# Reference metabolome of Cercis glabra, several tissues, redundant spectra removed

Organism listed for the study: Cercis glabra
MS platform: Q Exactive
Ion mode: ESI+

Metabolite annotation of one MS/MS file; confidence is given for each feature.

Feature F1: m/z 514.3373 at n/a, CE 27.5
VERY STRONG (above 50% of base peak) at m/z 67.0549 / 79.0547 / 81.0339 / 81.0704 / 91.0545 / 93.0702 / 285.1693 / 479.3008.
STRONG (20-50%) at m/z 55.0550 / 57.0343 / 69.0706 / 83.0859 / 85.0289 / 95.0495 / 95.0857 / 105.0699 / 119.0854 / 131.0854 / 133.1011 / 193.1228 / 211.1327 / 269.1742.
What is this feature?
Likely formula C27H44O8 ([M+NH4]+, ion C27H48NO8+).
Peaks: 479.3008: C27H43O7+ (H2O + NH3 lost); 285.1693: C15H25O5+; 269.1742: C15H25O4+; 211.1327: C12H19O3+; 193.1228: C12H17O2+; 133.1011: C10H13+; 131.0854: C10H11+; 119.0854: C9H11+; 105.0699: C8H9+; 95.0857: C7H11+; 95.0495: C6H7O+; 93.0702: C7H9+; 91.0545: C7H7+; 85.0289: C4H5O2+; 83.0859: C6H11+; 81.0704: C6H9+; 81.0339: C5H5O+; 79.0547: C6H7+; 69.0706: C5H9+; 67.0549: C5H7+; 57.0343: C3H5O+; 55.0550: C4H7+

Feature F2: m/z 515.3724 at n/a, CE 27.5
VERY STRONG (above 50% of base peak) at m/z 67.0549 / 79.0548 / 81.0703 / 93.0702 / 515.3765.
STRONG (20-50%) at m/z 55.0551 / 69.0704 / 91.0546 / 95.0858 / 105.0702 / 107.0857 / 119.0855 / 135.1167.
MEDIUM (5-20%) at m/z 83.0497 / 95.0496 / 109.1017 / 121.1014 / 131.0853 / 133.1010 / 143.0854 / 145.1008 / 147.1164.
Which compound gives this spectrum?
The ion is C32H51O5+.
Peaks: 515.3765: C32H51O5+ (precursor); 147.1164: C11H15+; 145.1008: C11H13+; 143.0854: C11H11+; 135.1167: C10H15+; 133.1010: C10H13+; 131.0853: C10H11+; 121.1014: C9H13+; 119.0855: C9H11+; 109.1017: C8H13+; 107.0857: C8H11+; 105.0702: C8H9+; 95.0858: C7H11+; 95.0496: C6H7O+; 93.0702: C7H9+; 91.0546: C7H7+; 83.0497: C5H7O+; 81.0703: C6H9+; 79.0548: C6H7+; 69.0704: C5H9+; 67.0549: C5H7+; 55.0551: C4H7+

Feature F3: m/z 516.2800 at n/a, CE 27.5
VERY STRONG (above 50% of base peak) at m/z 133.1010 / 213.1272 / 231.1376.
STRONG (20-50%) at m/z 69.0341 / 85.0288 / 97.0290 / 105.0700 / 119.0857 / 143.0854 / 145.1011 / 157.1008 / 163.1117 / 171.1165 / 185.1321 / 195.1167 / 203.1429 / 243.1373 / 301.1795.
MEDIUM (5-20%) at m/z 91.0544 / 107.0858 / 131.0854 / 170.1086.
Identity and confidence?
Ion formula probably C25H42NO10+.
Peaks: 243.1373: C16H19O2+; 231.1376: C15H19O2+; 213.1272: C15H17O+; 203.1429: C14H19O+; 195.1167: C15H15+; 185.1321: C14H17+; 171.1165: C13H15+; 170.1086: C13H14+•; 163.1117: C11H15O+; 157.1008: C12H13+; 145.1011: C11H13+; 143.0854: C11H11+; 133.1010: C10H13+; 131.0854: C10H11+; 119.0857: C9H11+; 107.0858: C8H11+; 105.0700: C8H9+; 97.0290: C5H5O2+; 91.0544: C7H7+; 85.0288: C4H5O2+; 69.0341: C4H5O+

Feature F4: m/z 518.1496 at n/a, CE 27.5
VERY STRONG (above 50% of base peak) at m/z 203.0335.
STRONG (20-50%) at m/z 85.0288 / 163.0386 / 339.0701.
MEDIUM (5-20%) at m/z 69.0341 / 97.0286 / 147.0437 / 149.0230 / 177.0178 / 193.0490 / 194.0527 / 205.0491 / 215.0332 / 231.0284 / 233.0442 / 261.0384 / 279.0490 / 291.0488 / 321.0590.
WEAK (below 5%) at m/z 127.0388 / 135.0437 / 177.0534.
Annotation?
Likely formula C21H24O14 ([M+NH4]+, ion C21H28NO14+).
Peaks: 339.0701: C15H15O9+; 279.0490: C13H11O7+; 261.0384: C13H9O6+; 233.0442: C12H9O5+; 231.0284: C12H7O5+; 215.0332: C12H7O4+; 205.0491: C11H9O4+; 203.0335: C11H7O4+; 193.0490: C10H9O4+; 177.0178: C9H5O4+; 163.0386: C9H7O3+; 149.0230: C8H5O3+; 147.0437: C9H7O2+; 135.0437: C8H7O2+; 97.0286: C5H5O2+; 85.0288: C4H5O2+; 69.0341: C4H5O+

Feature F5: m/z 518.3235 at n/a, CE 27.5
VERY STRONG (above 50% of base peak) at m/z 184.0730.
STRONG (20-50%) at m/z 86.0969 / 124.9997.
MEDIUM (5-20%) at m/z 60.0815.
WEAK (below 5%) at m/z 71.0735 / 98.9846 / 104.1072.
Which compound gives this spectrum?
lysophosphatidylcholine; LPC 18:3; C26H48NO7P; [M+H]+. The chain is known only by its carbons and double bonds.
Peaks: 184.0730: C5H15NO4P+; 124.9997: C2H6O4P+; 104.1072: C5H14NO+; 98.9846: H4O4P+; 86.0969: C5H12N+; 60.0815: C3H10N+

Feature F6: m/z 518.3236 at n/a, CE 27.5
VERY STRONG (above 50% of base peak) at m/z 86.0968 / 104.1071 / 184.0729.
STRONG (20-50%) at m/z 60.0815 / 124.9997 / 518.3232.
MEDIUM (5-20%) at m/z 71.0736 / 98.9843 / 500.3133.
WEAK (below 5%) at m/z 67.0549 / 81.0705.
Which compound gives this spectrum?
[M+H]+ of LPC 18:3, C26H48NO7P (rule-based lipid annotation). The chain is known only by its carbons and double bonds.
Peaks: 518.3232: C26H49NO7P+ (precursor); 500.3133: C26H47NO6P+ (H2O lost); 184.0729: C5H15NO4P+; 124.9997: C2H6O4P+; 104.1071: C5H14NO+; 98.9843: H4O4P+; 86.0968: C5H12N+; 60.0815: C3H10N+

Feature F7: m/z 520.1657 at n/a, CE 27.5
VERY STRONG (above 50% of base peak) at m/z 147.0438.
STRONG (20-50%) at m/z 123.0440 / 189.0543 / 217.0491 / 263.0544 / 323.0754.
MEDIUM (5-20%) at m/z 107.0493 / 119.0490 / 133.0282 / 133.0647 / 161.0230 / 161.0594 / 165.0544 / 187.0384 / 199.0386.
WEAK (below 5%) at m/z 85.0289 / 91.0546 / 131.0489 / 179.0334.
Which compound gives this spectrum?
Formula only (level 4): C21H26O14, [M+NH4]+.
Peaks: 323.0754: C15H15O8+; 263.0544: C13H11O6+; 217.0491: C12H9O4+; 199.0386: C12H7O3+; 189.0543: C11H9O3+; 187.0384: C11H7O3+; 165.0544: C9H9O3+; 161.0594: C10H9O2+; 161.0230: C9H5O3+; 147.0438: C9H7O2+; 133.0647: C9H9O+; 133.0282: C8H5O2+; 131.0489: C9H7O+; 123.0440: C7H7O2+; 119.0490: C8H7O+; 107.0493: C7H7O+; 85.0289: C4H5O2+

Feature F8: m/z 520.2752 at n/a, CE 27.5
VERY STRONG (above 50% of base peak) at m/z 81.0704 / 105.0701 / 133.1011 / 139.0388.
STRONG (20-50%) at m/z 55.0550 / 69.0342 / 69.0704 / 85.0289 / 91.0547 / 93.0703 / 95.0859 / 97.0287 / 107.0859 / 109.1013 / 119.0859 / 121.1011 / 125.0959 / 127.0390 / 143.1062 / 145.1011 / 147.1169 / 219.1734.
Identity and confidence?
Likely formula C24H38O11 ([M+NH4]+, ion C24H42NO11+).
Peaks: 147.1169: C11H15+; 145.1011: C11H13+; 143.1062: C8H15O2+; 139.0388: C7H7O3+; 133.1011: C10H13+; 127.0390: C6H7O3+; 125.0959: C8H13O+; 121.1011: C9H13+; 119.0859: C9H11+; 109.1013: C8H13+; 107.0859: C8H11+; 105.0701: C8H9+; 97.0287: C5H5O2+; 95.0859: C7H11+; 93.0703: C7H9+; 91.0547: C7H7+; 85.0289: C4H5O2+; 81.0704: C6H9+; 69.0704: C5H9+; 69.0342: C4H5O+; 55.0550: C4H7+

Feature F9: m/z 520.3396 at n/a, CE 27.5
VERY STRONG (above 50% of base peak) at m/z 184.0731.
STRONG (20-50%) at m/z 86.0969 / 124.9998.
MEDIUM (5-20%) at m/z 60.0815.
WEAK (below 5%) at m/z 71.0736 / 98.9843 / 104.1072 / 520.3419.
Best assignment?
lysophosphatidylcholine; LPC 18:2; C26H50NO7P; [M+H]+.
Peaks: 520.3419: C26H51NO7P+ (precursor); 184.0731: C5H15NO4P+; 124.9998: C2H6O4P+; 98.9843: H4O4P+; 86.0969: C5H12N+; 60.0815: C3H10N+

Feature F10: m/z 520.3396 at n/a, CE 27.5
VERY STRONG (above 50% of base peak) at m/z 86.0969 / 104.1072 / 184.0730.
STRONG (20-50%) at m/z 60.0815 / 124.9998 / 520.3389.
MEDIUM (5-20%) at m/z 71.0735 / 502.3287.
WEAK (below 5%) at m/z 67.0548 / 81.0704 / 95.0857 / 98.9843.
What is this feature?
LPC 18:2, C26H50NO7P, [M+H]+; lysophosphatidylcholine by its class-specific fragments.
Peaks: 520.3389: C26H51NO7P+ (precursor); 502.3287: C26H49NO6P+ (H2O lost); 184.0730: C5H15NO4P+; 124.9998: C2H6O4P+; 104.1072: C5H14NO+; 98.9843: H4O4P+; 95.0857: C7H11+; 86.0969: C5H12N+; 81.0704: C6H9+; 67.0548: C5H7+; 60.0815: C3H10N+

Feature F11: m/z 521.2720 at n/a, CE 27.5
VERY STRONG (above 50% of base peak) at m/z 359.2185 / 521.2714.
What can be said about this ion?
Likely formula C26H42O9 ([M+Na]+, ion C26H42NaO9+).
Peaks: 521.2714: C26H42NaO9+ (precursor); 359.2185: C20H32NaO4+

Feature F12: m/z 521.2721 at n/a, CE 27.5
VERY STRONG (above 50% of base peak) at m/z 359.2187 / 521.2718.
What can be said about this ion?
Likely formula C26H42O9 ([M+Na]+, ion C26H42NaO9+).
Peaks: 521.2718: C26H42NaO9+ (precursor); 359.2187: C20H32NaO4+

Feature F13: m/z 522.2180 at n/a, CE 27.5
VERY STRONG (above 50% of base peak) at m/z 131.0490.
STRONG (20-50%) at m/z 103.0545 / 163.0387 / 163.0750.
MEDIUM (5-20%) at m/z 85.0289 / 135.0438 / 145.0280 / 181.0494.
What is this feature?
Likely formula C22H32O13 ([M+NH4]+, ion C22H36NO13+).
Peaks: 181.0494: C9H9O4+; 163.0750: C10H11O2+; 163.0387: C9H7O3+; 145.0280: C9H5O2+; 135.0438: C8H7O2+; 131.0490: C9H7O+; 103.0545: C8H7+; 85.0289: C4H5O2+

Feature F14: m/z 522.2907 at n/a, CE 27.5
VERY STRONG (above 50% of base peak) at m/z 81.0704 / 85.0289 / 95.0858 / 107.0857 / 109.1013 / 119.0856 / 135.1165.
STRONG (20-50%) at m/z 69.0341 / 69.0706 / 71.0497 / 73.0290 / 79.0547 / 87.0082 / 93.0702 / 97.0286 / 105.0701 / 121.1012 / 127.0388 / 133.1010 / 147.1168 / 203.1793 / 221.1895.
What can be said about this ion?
The ion is C24H44NO11+.
Peaks: 221.1895: C15H25O+; 203.1793: C15H23+; 147.1168: C11H15+; 135.1165: C10H15+; 133.1010: C10H13+; 127.0388: C6H7O3+; 121.1012: C9H13+; 119.0856: C9H11+; 109.1013: C8H13+; 107.0857: C8H11+; 105.0701: C8H9+; 97.0286: C5H5O2+; 95.0858: C7H11+; 93.0702: C7H9+; 87.0082: C3H3O3+; 85.0289: C4H5O2+; 81.0704: C6H9+; 79.0547: C6H7+; 73.0290: C3H5O2+; 71.0497: C4H7O+; 69.0706: C5H9+; 69.0341: C4H5O+

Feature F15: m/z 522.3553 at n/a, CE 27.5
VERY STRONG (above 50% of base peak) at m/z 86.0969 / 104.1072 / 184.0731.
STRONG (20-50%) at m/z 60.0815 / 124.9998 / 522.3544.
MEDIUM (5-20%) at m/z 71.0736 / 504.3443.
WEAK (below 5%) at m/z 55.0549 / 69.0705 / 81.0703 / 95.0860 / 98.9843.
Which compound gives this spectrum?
LPC 18:1, C26H52NO7P, [M+H]+; lysophosphatidylcholine by its class-specific fragments.
Peaks: 522.3544: C26H53NO7P+ (precursor); 504.3443: C26H51NO6P+ (H2O lost); 184.0731: C5H15NO4P+; 124.9998: C2H6O4P+; 104.1072: C5H14NO+; 98.9843: H4O4P+; 86.0969: C5H12N+; 69.0705: C5H9+; 60.0815: C3H10N+

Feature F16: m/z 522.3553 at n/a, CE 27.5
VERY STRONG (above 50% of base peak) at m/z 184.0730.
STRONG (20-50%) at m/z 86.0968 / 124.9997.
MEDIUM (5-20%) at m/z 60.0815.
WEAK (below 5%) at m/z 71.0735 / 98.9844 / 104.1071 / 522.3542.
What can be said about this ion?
lysophosphatidylcholine; LPC 18:1; C26H52NO7P; [M+H]+.
Peaks: 522.3542: C26H53NO7P+ (precursor); 184.0730: C5H15NO4P+; 124.9997: C2H6O4P+; 86.0968: C5H12N+; 60.0815: C3H10N+

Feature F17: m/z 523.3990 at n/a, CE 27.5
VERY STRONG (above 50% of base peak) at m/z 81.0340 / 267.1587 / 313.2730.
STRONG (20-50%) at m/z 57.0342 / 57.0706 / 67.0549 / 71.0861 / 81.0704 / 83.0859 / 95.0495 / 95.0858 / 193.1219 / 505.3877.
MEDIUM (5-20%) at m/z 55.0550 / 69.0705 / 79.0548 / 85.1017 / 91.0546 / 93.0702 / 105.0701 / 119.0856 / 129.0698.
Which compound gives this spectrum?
Likely formula C31H54O6 ([M+H]+, ion C31H55O6+).
Peaks: 505.3877: C31H53O5+ (H2O lost); 313.2730: C19H37O3+; 267.1587: C15H23O4+; 193.1219: C12H17O2+; 129.0698: C10H9+; 119.0856: C9H11+; 105.0701: C8H9+; 95.0858: C7H11+; 95.0495: C6H7O+; 93.0702: C7H9+; 91.0546: C7H7+; 85.1017: C6H13+; 83.0859: C6H11+; 81.0704: C6H9+; 81.0340: C5H5O+; 79.0548: C6H7+; 71.0861: C5H11+; 69.0705: C5H9+; 67.0549: C5H7+; 57.0706: C4H9+; 57.0342: C3H5O+; 55.0550: C4H7+

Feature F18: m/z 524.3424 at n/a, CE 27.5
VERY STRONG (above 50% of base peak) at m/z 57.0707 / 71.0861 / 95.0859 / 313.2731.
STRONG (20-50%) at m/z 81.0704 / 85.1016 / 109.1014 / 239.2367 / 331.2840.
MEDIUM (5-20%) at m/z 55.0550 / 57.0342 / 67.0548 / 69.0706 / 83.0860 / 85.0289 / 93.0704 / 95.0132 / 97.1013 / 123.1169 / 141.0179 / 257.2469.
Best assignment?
Likely formula C25H46O10 ([M+NH4]+, ion C25H50NO10+). Class: Fatty Acyls.
Structure candidates for C25H46O10 [M+NH4]+, most likely first: 16% CCCCCCCCCCCCCCCC(=O)OCC(O)COC1OC(C(=O)O)C(O)C(O)C1O (in silico); 5% CCCCCCCCCCCCCCCC(=O)OCC(CO)OC1OC(C(=O)O)C(O)C(O)C1O (in silico); 79% none of these
Peaks: 331.2840: C19H39O4+; 313.2731: C19H37O3+; 257.2469: C16H33O2+; 239.2367: C16H31O+; 141.0179: C6H5O4+; 123.1169: C9H15+; 109.1014: C8H13+; 97.1013: C7H13+; 95.0859: C7H11+; 95.0132: C5H3O2+; 93.0704: C7H9+; 85.1016: C6H13+; 85.0289: C4H5O2+; 83.0860: C6H11+; 81.0704: C6H9+; 71.0861: C5H11+; 69.0706: C5H9+; 67.0548: C5H7+; 57.0707: C4H9+; 57.0342: C3H5O+; 55.0550: C4H7+

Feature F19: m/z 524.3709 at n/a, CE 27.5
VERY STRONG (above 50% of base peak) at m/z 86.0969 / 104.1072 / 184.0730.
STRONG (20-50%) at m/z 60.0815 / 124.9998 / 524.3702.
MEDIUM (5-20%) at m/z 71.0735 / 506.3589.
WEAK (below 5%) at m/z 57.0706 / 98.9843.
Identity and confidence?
lysophosphatidylcholine; LPC 18:0; C26H54NO7P; [M+H]+.
Peaks: 524.3702: C26H55NO7P+ (precursor); 506.3589: C26H53NO6P+ (H2O lost); 184.0730: C5H15NO4P+; 124.9998: C2H6O4P+; 104.1072: C5H14NO+; 98.9843: H4O4P+; 86.0969: C5H12N+; 60.0815: C3H10N+; 57.0706: C4H9+

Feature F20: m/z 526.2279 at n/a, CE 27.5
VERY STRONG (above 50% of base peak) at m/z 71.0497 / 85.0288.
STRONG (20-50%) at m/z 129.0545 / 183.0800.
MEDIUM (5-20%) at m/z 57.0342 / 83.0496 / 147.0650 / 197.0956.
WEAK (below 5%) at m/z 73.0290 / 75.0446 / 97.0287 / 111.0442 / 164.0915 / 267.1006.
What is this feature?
Likely formula C25H32O11 ([M+NH4]+, ion C25H36NO11+).
Peaks: 267.1006: C17H15O3+; 197.0956: C14H13O+; 183.0800: C13H11O+; 164.0915: C6H14NO4+; 147.0650: C6H11O4+; 129.0545: C6H9O3+; 111.0442: C6H7O2+; 85.0288: C4H5O2+; 83.0496: C5H7O+; 75.0446: C3H7O2+; 71.0497: C4H7O+; 57.0342: C3H5O+

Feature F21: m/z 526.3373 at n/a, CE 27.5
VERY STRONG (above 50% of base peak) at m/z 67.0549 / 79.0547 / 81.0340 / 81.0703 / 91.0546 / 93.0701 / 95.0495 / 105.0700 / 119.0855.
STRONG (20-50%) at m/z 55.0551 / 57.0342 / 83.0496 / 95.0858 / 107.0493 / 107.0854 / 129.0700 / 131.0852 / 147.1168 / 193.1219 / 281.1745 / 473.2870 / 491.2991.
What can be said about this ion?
Likely formula C28H44O8 ([M+NH4]+, ion C28H48NO8+).
Peaks: 491.2991: C28H43O7+ (H2O + NH3 lost); 281.1745: C16H25O4+; 193.1219: C12H17O2+; 147.1168: C11H15+; 131.0852: C10H11+; 129.0700: C10H9+; 119.0855: C9H11+; 107.0854: C8H11+; 107.0493: C7H7O+; 105.0700: C8H9+; 95.0858: C7H11+; 95.0495: C6H7O+; 93.0701: C7H9+; 91.0546: C7H7+; 83.0496: C5H7O+; 81.0703: C6H9+; 81.0340: C5H5O+; 79.0547: C6H7+; 67.0549: C5H7+; 57.0342: C3H5O+; 55.0551: C4H7+

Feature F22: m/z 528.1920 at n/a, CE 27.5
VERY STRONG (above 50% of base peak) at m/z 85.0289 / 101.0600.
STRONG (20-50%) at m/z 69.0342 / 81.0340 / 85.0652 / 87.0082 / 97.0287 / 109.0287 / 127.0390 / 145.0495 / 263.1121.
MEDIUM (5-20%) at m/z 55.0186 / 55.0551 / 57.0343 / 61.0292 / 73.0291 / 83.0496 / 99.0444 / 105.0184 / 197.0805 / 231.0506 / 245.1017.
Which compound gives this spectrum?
The ion is C20H34NO15+.
Peaks: 263.1121: C11H19O7+; 245.1017: C11H17O6+; 231.0506: C9H11O7+; 197.0805: C10H13O4+; 145.0495: C6H9O4+; 127.0390: C6H7O3+; 109.0287: C6H5O2+; 105.0184: C3H5O4+; 101.0600: C5H9O2+; 99.0444: C5H7O2+; 97.0287: C5H5O2+; 87.0082: C3H3O3+; 85.0652: C5H9O+; 85.0289: C4H5O2+; 83.0496: C5H7O+; 81.0340: C5H5O+; 73.0291: C3H5O2+; 69.0342: C4H5O+; 61.0292: C2H5O2+; 57.0343: C3H5O+; 55.0551: C4H7+; 55.0186: C3H3O+

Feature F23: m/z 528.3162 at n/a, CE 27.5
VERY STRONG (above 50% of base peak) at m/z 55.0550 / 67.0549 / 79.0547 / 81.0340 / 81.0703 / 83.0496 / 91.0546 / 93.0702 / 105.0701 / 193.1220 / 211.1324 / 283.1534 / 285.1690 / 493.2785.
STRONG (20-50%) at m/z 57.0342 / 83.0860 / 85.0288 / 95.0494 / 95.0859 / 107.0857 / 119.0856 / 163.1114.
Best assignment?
Likely formula C27H42O9 ([M+NH4]+, ion C27H46NO9+).
Peaks: 493.2785: C27H41O8+ (H2O + NH3 lost); 285.1690: C15H25O5+; 283.1534: C15H23O5+; 211.1324: C12H19O3+; 193.1220: C12H17O2+; 163.1114: C11H15O+; 119.0856: C9H11+; 107.0857: C8H11+; 105.0701: C8H9+; 95.0859: C7H11+; 95.0494: C6H7O+; 93.0702: C7H9+; 91.0546: C7H7+; 85.0288: C4H5O2+; 83.0860: C6H11+; 83.0496: C5H7O+; 81.0703: C6H9+; 81.0340: C5H5O+; 79.0547: C6H7+; 67.0549: C5H7+; 57.0342: C3H5O+; 55.0550: C4H7+

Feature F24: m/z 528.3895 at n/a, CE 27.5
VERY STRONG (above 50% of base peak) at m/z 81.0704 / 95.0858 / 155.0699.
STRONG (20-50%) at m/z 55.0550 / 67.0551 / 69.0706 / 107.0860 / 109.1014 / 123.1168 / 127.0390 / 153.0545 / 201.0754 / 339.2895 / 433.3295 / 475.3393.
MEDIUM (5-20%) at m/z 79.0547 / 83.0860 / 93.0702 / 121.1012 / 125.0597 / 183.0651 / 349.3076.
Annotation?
Likely formula C29H50O7 ([M+NH4]+, ion C29H54NO7+).
Peaks: 339.2895: C21H39O3+; 201.0754: C9H13O5+; 183.0651: C9H11O4+; 155.0699: C8H11O3+; 153.0545: C8H9O3+; 127.0390: C6H7O3+; 125.0597: C7H9O2+; 123.1168: C9H15+; 121.1012: C9H13+; 109.1014: C8H13+; 107.0860: C8H11+; 95.0858: C7H11+; 93.0702: C7H9+; 83.0860: C6H11+; 81.0704: C6H9+; 79.0547: C6H7+; 69.0706: C5H9+; 67.0551: C5H7+; 55.0550: C4H7+

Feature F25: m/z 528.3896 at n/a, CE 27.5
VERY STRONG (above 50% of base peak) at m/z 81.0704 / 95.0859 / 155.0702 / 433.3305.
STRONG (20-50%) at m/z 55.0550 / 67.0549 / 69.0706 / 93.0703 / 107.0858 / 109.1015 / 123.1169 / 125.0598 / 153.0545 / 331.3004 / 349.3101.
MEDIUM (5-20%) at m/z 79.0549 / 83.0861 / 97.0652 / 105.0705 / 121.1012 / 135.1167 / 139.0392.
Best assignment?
Likely formula C29H50O7 ([M+NH4]+, ion C29H54NO7+).
Peaks: 433.3305: C27H45O4+ (C2H9NO3 lost); 349.3101: C23H41O2+; 331.3004: C23H39O+; 155.0702: C8H11O3+; 153.0545: C8H9O3+; 139.0392: C7H7O3+; 135.1167: C10H15+; 125.0598: C7H9O2+; 123.1169: C9H15+; 121.1012: C9H13+; 109.1015: C8H13+; 107.0858: C8H11+; 105.0705: C8H9+; 97.0652: C6H9O+; 95.0859: C7H11+; 93.0703: C7H9+; 83.0861: C6H11+; 81.0704: C6H9+; 79.0549: C6H7+; 69.0706: C5H9+; 67.0549: C5H7+; 55.0550: C4H7+
